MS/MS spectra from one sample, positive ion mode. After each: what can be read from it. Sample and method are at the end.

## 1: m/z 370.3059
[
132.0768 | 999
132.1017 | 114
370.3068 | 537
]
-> C20H40N3O3+; most likely C20H39N3O3 as [M+H]+. No structure assigned. Class: Carboxylic acids and derivatives. Retention 446 s.
Fragment ions: 132.0768 C4H10N3O2+; 132.1017 C6H14NO2+; 370.3068 precursor

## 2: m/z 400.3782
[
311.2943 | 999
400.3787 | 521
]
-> Ion formula C24H50NO3+; adduct and structure open. Retention 637 s.
Fragment ions: 311.2943 C20H39O2+ loss of C4H11NO; 400.3787 precursor

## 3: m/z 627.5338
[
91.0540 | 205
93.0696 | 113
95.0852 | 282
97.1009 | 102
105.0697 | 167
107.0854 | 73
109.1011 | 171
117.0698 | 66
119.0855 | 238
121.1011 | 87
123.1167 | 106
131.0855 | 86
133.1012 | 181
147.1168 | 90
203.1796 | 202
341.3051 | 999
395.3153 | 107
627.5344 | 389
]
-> Ion formula C41H71O4+; adduct and structure open. Class: Glycerolipids. Retention 1031 s.
Fragment ions: 91.0540 C7H7+; 93.0696 C7H9+; 95.0852 C7H11+; 97.1009 C7H13+; 105.0697 C8H9+; 107.0854 C8H11+; 109.1011 C8H13+; 117.0698 C9H9+; 119.0855 C9H11+; 121.1011 C9H13+; 123.1167 C9H15+; 131.0855 C10H11+; 133.1012 C10H13+; 147.1168 C11H15+; 203.1796 C15H23+; 341.3051 C21H41O3+; 395.3153 C24H43O4+; 627.5344 precursor

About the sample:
Acquired on: LTQ Velos ETD
Run type: pooled QC
Method: lipidomics LC-MS/MS positive mode
Data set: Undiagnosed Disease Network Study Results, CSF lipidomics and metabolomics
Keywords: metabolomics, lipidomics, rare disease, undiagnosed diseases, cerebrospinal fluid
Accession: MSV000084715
